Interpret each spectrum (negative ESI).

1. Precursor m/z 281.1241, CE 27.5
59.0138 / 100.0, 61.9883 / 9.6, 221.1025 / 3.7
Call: Ion formula C11H21O8-; adduct and structure open.
Peak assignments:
- 59.0138 C2H3O2-

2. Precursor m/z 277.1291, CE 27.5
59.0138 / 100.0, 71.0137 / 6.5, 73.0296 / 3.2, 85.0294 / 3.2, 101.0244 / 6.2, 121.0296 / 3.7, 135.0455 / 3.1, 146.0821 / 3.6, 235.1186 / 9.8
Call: C12H21O7-; most likely C12H22O7 as [M-H]-. No structure assigned.
Peak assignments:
- 59.0138 C2H3O2-
- 71.0137 C3H3O2-
- 101.0244 C4H5O3- loss of C8H16O4
- 235.1186 C10H19O6- loss of C2H2O

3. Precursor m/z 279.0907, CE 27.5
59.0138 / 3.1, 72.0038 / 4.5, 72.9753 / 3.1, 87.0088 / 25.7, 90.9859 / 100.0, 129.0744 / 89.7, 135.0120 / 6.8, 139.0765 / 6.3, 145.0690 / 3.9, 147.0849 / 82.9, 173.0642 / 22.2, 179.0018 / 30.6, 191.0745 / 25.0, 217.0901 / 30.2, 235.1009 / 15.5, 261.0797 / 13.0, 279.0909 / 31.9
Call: C11H19O6S-; most likely C11H20O6S as [M-H]-. No structure assigned.
Structure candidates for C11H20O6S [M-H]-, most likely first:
- CCCCCC(O)C(SCC(O)C(=O)O)C(=O)O (in silico) (0.12)
- other (0.88)
Peak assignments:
- 87.0088 C3H3O3- loss of C8H16O3S
- 90.9859 C2H3O2S- loss of C9H16O4
- 129.0744 C7H13S- loss of C4H6O6
- 135.0120 C4H7O3S- loss of C7H12O3
- 139.0765 C8H11O2- loss of C3H8O4S
- 147.0849 C7H15OS- loss of C4H4O5
- 173.0642 C8H13O2S- loss of C3H6O4
- 179.0018 C5H7O5S- loss of C6H12O
- 191.0745 C8H15O3S- loss of C3H4O3
- 235.1009 C10H19O4S- loss of CO2
- 279.0909 C11H19O6S- precursor

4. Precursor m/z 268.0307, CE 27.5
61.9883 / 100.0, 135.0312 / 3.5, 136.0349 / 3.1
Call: Formula only (level 4): ion C7H10NO10-; adduct uncertain.

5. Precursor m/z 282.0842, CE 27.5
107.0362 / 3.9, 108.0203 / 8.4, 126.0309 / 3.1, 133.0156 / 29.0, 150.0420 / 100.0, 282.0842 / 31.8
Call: [M-H]-, C10H13N5O5, N=c1nc(O)c2ncn(C3OC(CO)C(O)C3O)c2[nH]1, Guanosine [level 2].
Peak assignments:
- 108.0203 C4H2N3O- loss of C6H10N2O4
- 126.0309 C4H4N3O2- loss of C6H8N2O3
- 150.0420 C5H4N5O- (piece *n1cnc2c(O)nc(=N)[nH]c21)
- 282.0842 C10H12N5O5- precursor

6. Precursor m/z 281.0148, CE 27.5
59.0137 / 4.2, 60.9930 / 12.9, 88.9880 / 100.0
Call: C8H9O11-; most likely C8H10O11 as [M-H]-. No structure assigned.
Peak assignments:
- 59.0137 C2H3O2-
- 60.9930 CHO3-
- 88.9880 C2HO4- loss of C6H8O7

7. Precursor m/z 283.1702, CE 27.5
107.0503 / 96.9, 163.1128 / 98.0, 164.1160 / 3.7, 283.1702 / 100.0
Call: C19H23O2-; most likely C19H24O2 as [M-H]-. No structure assigned.
Structure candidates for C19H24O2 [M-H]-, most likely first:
- Cc1ccc(O)c(Cc2cc(C)cc(C(C)(C)C)c2O)c1 (0.39)
- 3-butyl-2-[(2-hydroxy-5-methylphenyl)methyl]-4-methylphenol, CCCCc1c(C)ccc(O)c1Cc1cc(C)ccc1O (0.03)
- other (0.58)
Peak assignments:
- 107.0503 C7H7O- loss of C12H16O
- 163.1128 C11H15O- loss of C8H8O
- 283.1702 C19H23O2- precursor

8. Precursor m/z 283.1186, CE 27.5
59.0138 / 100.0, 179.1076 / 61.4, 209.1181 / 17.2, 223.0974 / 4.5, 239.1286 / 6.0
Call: C14H19O6-; most likely C14H20O6 as [M-H]-. No structure assigned.
Peak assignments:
- 59.0138 C2H3O2-
- 179.1076 C11H15O2- loss of C3H4O4
- 209.1181 C12H17O3- loss of C2H2O3
- 223.0974 C12H15O4- loss of C2H4O2

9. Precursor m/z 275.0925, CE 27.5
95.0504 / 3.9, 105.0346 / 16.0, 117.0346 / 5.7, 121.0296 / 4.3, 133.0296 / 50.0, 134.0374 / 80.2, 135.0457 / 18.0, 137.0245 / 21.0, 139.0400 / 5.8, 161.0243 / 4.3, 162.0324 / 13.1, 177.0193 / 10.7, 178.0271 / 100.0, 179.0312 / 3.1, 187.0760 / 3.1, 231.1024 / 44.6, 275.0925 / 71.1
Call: C15H15O5-; most likely C15H16O5 as [M-H]-. No structure assigned.
Peak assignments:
- 105.0346 C7H5O- loss of C8H10O4
- 117.0346 C8H5O- loss of C7H10O4
- 121.0296 C7H5O2- loss of C8H10O3
- 133.0296 C8H5O2- loss of C7H10O3
- 134.0374 C8H6O2-•
- 135.0457 C8H7O2- loss of C7H8O3
- 137.0245 C7H5O3- loss of C8H10O2
- 139.0400 C7H7O3- loss of C8H8O2
- 161.0243 C9H5O3- loss of C6H10O2
- 162.0324 C9H6O3-•
- 177.0193 C9H5O4- loss of C6H10O
- 178.0271 C9H6O4-•
- 275.0925 C15H15O5- precursor

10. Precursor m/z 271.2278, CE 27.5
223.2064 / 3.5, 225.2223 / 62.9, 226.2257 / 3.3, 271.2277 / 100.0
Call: Ion formula C16H31O3-; adduct and structure open.
Peak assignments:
- 225.2223 C15H29O- loss of CH2O2
- 271.2277 C16H31O3- precursor

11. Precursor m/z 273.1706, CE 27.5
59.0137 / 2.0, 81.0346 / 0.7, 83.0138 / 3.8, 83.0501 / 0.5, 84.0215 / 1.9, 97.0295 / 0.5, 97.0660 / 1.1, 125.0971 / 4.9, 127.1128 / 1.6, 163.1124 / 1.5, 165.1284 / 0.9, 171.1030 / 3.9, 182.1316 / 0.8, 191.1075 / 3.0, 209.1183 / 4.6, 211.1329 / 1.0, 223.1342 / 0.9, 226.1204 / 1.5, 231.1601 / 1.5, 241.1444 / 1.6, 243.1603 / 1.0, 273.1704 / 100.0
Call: Ion formula C14H25O5-; adduct and structure open.
Peak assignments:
- 59.0137 C2H3O2-
- 81.0346 C5H5O- loss of C9H20O4
- 83.0138 C4H3O2- loss of C10H22O3
- 83.0501 C5H7O- loss of C9H18O4
- 97.0295 C5H5O2- loss of C9H20O3
- 97.0660 C6H9O- loss of C8H16O4
- 125.0971 C8H13O- loss of C6H12O4
- 127.1128 C8H15O- loss of C6H10O4
- 165.1284 C11H17O- loss of C3H8O4
- 171.1030 C9H15O3- loss of C5H10O2
- 191.1075 C12H15O2- loss of C2H10O3
- 209.1183 C12H17O3- loss of C2H8O2
- 223.1342 C13H19O3- loss of CH6O2
- 231.1601 C12H23O4- loss of C2H2O
- 243.1603 C13H23O4- loss of CH2O
- 273.1704 C14H25O5- precursor

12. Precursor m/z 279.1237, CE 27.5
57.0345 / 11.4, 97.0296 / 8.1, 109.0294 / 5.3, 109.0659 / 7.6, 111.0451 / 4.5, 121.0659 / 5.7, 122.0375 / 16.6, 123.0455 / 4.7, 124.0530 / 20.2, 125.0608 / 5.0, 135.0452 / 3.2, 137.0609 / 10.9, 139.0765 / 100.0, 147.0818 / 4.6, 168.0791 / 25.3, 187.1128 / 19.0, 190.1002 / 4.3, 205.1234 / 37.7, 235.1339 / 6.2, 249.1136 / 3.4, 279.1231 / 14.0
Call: C15H19O5-; most likely C15H20O5 as [M-H]-. No structure assigned.
Structure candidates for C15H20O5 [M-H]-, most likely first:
- Phaseic acid, CC(C=CC1(O)C2(C)COC1(C)CC(=O)C2)=CC(=O)O (0.27)
- CC(C=CC12OCC1(O)CC(=O)CC2(C)C)=CC(=O)O (0.04)
- other (0.69)
Peak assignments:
- 57.0345 C3H5O-
- 97.0296 C5H5O2- loss of C10H14O3
- 109.0294 C6H5O2- loss of C9H14O3
- 109.0659 C7H9O- loss of C8H10O4
- 111.0451 C6H7O2- loss of C9H12O3
- 121.0659 C8H9O- loss of C7H10O4
- 122.0375 C7H6O2-•
- 123.0455 C7H7O2- loss of C8H12O3
- 124.0530 C7H8O2-•
- 125.0608 C7H9O2- loss of C8H10O3
- 137.0609 C8H9O2- loss of C7H10O3
- 139.0765 C8H11O2- loss of C7H8O3
- 147.0818 C10H11O- loss of C5H8O4
- 168.0791 C9H12O3-•
- 187.1128 C13H15O- loss of C2H4O4
- 205.1234 C13H17O2- loss of C2H2O3
- 235.1339 C14H19O3- loss of CO2
- 279.1231 C15H19O5- precursor

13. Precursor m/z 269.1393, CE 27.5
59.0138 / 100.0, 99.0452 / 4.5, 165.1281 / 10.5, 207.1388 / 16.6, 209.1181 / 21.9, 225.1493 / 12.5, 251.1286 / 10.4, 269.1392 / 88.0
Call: Ion formula C14H21O5-; adduct and structure open.
Peak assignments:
- 59.0138 C2H3O2-
- 99.0452 C5H7O2- loss of C9H14O3
- 165.1281 C11H17O- loss of C3H4O4
- 207.1388 C13H19O2- loss of CH2O3
- 269.1392 C14H21O5- precursor

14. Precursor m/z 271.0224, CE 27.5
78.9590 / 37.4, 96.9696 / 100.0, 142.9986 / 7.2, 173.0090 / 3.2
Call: C7H12O9P-; most likely C7H13O9P as [M-H]-. No structure assigned.
Peak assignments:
- 78.9590 O3P- loss of C7H12O6
- 96.9696 H2O4P- loss of C7H10O5
- 142.9986 C5H3O5- loss of C2H9O4P

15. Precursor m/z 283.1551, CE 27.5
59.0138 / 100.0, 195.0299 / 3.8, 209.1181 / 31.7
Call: Ion formula C15H23O5-; adduct and structure open.
Peak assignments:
- 59.0138 C2H3O2-

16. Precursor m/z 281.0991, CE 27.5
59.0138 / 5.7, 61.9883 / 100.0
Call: Ion formula C9H17N2O8-; adduct and structure open.
Peak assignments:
- 59.0138 C2H3O2-

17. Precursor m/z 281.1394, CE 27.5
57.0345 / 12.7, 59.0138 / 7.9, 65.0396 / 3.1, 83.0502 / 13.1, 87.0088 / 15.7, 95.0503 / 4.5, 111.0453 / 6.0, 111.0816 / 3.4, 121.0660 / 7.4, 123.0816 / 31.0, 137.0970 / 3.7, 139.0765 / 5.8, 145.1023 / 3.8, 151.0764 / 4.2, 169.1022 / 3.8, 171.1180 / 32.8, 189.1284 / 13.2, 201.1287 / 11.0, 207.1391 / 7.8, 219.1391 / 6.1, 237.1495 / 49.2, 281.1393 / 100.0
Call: C15H21O5-; most likely C15H22O5 as [M-H]-. No structure assigned.
Structure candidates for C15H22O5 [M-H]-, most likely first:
- CC(C=CC1(O)C2(C)COC1(C)CC(O)C2)=CC(=O)O (0.43)
- CC(C=CC1CC2(CO2)CC(CC(=O)O)O1)=CCCO (0.09)
- other (0.48)
Peak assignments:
- 57.0345 C3H5O-
- 59.0138 C2H3O2-
- 65.0396 C5H5-
- 83.0502 C5H7O- loss of C10H14O4
- 87.0088 C3H3O3- loss of C12H18O2
- 95.0503 C6H7O- loss of C9H14O4
- 111.0453 C6H7O2- loss of C9H14O3
- 111.0816 C7H11O- loss of C8H10O4
- 121.0660 C8H9O- loss of C7H12O4
- 123.0816 C8H11O- loss of C7H10O4
- 137.0970 C9H13O- loss of C6H8O4
- 139.0765 C8H11O2- loss of C7H10O3
- 145.1023 C11H13- loss of C4H8O5
- 151.0764 C9H11O2- loss of C6H10O3
- 169.1022 C13H13- loss of C2H8O5
- 171.1180 C13H15- loss of C2H6O5
- 189.1284 C13H17O- loss of C2H4O4
- 201.1287 C14H17O- loss of CH4O4
- 207.1391 C13H19O2- loss of C2H2O3
- 219.1391 C14H19O2- loss of CH2O3
- 237.1495 C14H21O3- loss of CO2
- 281.1393 C15H21O5- precursor

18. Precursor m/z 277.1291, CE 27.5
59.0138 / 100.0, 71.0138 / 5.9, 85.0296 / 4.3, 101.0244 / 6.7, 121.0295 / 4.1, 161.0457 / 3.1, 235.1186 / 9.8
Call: C12H21O7-; most likely C12H22O7 as [M-H]-. No structure assigned.
Peak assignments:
- 59.0138 C2H3O2-
- 71.0138 C3H3O2-
- 85.0296 C4H5O2- loss of C8H16O5
- 101.0244 C4H5O3- loss of C8H16O4
- 121.0295 C7H5O2- loss of C5H16O5
- 235.1186 C10H19O6- loss of C2H2O

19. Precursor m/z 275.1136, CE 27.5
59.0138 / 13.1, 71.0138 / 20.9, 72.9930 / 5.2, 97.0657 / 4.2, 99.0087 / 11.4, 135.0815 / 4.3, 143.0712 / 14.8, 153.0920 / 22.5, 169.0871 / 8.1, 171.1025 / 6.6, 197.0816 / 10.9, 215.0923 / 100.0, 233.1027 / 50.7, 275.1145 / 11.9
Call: Ion formula C12H19O7-; adduct and structure open.
Peak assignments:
- 59.0138 C2H3O2-
- 71.0138 C3H3O2-
- 72.9930 C2HO3-
- 97.0657 C6H9O- loss of C6H10O6
- 99.0087 C4H3O3- loss of C8H16O4
- 135.0815 C9H11O- loss of C3H8O6
- 143.0712 C7H11O3- loss of C5H8O4
- 153.0920 C9H13O2- loss of C3H6O5
- 169.0871 C9H13O3- loss of C3H6O4
- 171.1025 C9H15O3- loss of C3H4O4
- 215.0923 C10H15O5- loss of C2H4O2
- 275.1145 C12H19O7- precursor

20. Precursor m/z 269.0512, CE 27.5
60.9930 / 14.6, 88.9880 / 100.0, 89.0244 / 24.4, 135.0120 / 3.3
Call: Tentative composition C8H13O10-.
Peak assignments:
- 60.9930 CHO3-
- 88.9880 C2HO4- loss of C6H12O6
- 89.0244 C3H5O3- loss of C5H8O7

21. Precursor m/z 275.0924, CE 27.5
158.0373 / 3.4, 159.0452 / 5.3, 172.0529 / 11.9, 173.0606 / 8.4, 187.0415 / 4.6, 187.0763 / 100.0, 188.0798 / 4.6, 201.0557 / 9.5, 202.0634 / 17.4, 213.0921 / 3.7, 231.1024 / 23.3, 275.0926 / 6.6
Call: C15H15O5-; most likely C15H16O5 as [M-H]-. No structure assigned.
Structure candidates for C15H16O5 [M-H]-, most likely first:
- Ascochitine, CCC(C)c1occ2c(O)c(C(=O)O)c(=O)cc-2c1C (0.16)
- CC(O)CC=CC1=CC2=CC(=O)C(C)(O)C(=O)C2=CO1 (0.13)
- other (0.71)
Peak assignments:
- 159.0452 C10H7O2- loss of C5H8O3
- 172.0529 C11H8O2-•
- 173.0606 C11H9O2- loss of C4H6O3
- 187.0415 C11H7O3- loss of C4H8O2
- 187.0763 C12H11O2- loss of C3H4O3
- 201.0557 C12H9O3- loss of C3H6O2
- 202.0634 C12H10O3-•
- 275.0926 C15H15O5- precursor

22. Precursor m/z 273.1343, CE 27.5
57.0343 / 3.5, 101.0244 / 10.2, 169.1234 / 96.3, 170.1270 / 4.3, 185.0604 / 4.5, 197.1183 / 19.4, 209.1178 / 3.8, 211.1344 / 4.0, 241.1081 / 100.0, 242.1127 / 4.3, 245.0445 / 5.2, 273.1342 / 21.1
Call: C13H21O6-; most likely C13H22O6 as [M-H]-. No structure assigned.
Peak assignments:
- 101.0244 C4H5O3- loss of C9H16O3
- 169.1234 C10H17O2- loss of C3H4O4
- 197.1183 C11H17O3- loss of C2H4O3
- 211.1344 C12H19O3- loss of CH2O3
- 241.1081 C12H17O5- loss of CH4O
- 273.1342 C13H21O6- precursor

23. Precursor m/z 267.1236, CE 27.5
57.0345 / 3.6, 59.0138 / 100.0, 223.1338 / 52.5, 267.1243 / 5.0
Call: C14H19O5-; most likely C14H20O5 as [M-H]-. No structure assigned.
Peak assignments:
- 59.0138 C2H3O2-
- 223.1338 C13H19O3- loss of CO2
- 267.1243 C14H19O5- precursor

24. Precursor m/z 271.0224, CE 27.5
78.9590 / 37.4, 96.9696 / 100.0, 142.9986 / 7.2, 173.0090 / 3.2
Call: C7H12O9P-; most likely C7H13O9P as [M-H]-. No structure assigned.
Peak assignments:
- 78.9590 O3P- loss of C7H12O6
- 96.9696 H2O4P- loss of C7H10O5
- 142.9986 C5H3O5- loss of C2H9O4P

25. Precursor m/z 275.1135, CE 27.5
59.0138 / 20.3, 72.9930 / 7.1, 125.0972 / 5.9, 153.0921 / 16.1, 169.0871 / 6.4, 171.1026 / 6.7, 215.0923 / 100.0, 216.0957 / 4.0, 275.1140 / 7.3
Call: Ion formula C12H19O7-; adduct and structure open.
Peak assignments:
- 59.0138 C2H3O2-
- 72.9930 C2HO3-
- 125.0972 C8H13O- loss of C4H6O6
- 153.0921 C9H13O2- loss of C3H6O5
- 169.0871 C9H13O3- loss of C3H6O4
- 171.1026 C9H15O3- loss of C3H4O4
- 215.0923 C10H15O5- loss of C2H4O2
- 275.1140 C12H19O7- precursor

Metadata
Study organism: Canna indica
MS platform: Q Exactive
Dataset: Reference metabolome of Canna indica, several tissues, redundant spectra removed
